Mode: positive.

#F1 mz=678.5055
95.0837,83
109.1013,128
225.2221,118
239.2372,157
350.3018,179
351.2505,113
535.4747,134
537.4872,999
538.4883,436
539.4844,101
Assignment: Assigned ions: 537.4872 C34H65O4+, 535.4747 C34H63O4+, 239.2372 C16H31O+, 109.1013 C8H13+. Lipid: PE 31:0 (C36H72NO8P, [M+H]+). Observed at 8.2 min.

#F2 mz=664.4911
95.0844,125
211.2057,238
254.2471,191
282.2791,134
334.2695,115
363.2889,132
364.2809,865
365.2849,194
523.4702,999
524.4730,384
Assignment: Fragment formulas: 523.4702 C33H63O4+, 282.2791 C18H36NO+, 254.2471 C16H32NO+, 211.2057 C14H27O+. Level 3: PE 30:0 | C35H70NO8P | [M+H]+. Observed at 7.6 min.

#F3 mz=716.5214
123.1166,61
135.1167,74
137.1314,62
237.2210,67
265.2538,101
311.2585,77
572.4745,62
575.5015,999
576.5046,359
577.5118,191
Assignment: Assigned ions: 575.5015 C37H67O4+, 311.2585 C19H35O3+, 265.2538 C18H33O+. Level 3: PE 34:2 | C39H74NO8P | [M+H]+. Only the total of carbons and double bonds is known. Observed at 7.8 min.

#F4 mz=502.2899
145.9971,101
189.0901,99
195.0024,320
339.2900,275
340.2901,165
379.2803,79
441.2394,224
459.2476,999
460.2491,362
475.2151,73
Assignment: Peaks explained: 459.2476 C21H41NaO7P+, 339.2900 C21H39O3+, 195.0024 C3H9NaO6P+. C23H46NNaO7P+; most likely C23H46NO7P as [M+Na]+. No structure assigned. Likely class: Glycerophospholipids. Observed at 6.7 min.

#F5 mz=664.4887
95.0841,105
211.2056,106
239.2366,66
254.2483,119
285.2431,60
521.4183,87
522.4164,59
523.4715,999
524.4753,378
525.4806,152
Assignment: [M+H]+ of PE 30:0, C35H70NO8P (rule-based lipid annotation). Observed at 8.0 min.

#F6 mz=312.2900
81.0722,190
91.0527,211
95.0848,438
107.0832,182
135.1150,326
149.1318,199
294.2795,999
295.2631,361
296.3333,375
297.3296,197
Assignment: Assigned ions: 295.2631 C19H35O2+, 294.2795 C19H36NO+, 95.0848 C7H11+. Ion formula C19H38NO2+; adduct and structure open. Observed at 7.3 min.

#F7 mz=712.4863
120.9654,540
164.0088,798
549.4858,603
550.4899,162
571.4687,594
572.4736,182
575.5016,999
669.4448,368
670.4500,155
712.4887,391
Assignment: Assigned ions: 575.5016 C35H68NaO4+, 571.4687 C35H64NaO4+, 164.0088 C2H8NNaO4P+. C37H72NNaO8P+; most likely C37H72NO8P as [M+Na]+. No structure assigned. Likely class: Glycerophospholipids. Observed at 8.3 min.

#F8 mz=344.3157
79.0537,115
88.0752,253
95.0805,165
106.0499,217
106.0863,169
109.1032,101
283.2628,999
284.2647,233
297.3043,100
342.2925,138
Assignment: Fragments: 283.2628 C18H35O2+, 88.0752 C4H10NO+. Ion formula C20H42NO3+; adduct and structure open. Observed at 6.7 min.
Structure candidates for C20H41NO3 [M+H]+, most likely first: N,N-bis(2-hydroxyethyl)hexadecanamide, CCCCCCCCCCCCCCCC(=O)N(CCO)CCO: 0.38 | something else: 0.62

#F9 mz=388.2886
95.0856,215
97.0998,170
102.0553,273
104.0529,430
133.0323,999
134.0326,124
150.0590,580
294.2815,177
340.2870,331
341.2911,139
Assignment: Fragments: 150.0590 C5H12NO2S+, 133.0323 C5H9O2S+, 104.0529 C4H10NS+. [M+H]+ of C21H41NO3S. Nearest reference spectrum Met-C16:0, CCCCCCCCCCCCCCCC(=O)NC(CCSC)C(=O)O; the fit is partial, so an isomer is as likely. The spectrum does not place double bonds or branches. Observed at 8.0 min.

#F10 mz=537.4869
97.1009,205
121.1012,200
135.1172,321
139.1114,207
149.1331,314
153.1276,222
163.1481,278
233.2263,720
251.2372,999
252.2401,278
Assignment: Fragment formulas: 251.2372 C17H31O+, 233.2263 C17H29+, 163.1481 C12H19+, 153.1276 C10H17O+, 149.1331 C11H17+, 135.1172 C10H15+. Ion formula C34H65O4+; adduct and structure open. Observed at 8.3 min.

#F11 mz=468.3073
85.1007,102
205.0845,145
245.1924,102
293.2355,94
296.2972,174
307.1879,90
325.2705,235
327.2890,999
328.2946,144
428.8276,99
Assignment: Assigned ions: 327.2890 C20H39O3+, 205.0845 C12H13O3+, 85.1007 C6H13+. [M+H]+ of LPE 17:0, C22H46NO7P (rule-based lipid annotation). Observed at 6.8 min.

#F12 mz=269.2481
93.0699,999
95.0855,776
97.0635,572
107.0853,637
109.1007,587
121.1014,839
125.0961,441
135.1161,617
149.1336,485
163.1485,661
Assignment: Peaks explained: 121.1014 C9H13+, 93.0699 C7H9+. Ion formula C17H33O2+; adduct and structure open. Observed at 8.2 min.

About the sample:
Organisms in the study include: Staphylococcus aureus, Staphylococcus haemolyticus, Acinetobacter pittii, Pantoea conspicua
Acquired on: maXis
Sample: extract: 50% methanol; material: bacterial isolate extract; method: C18 reversed phase, positive mode, maXis Impact
Study: Metabolome vs Metagenome Project
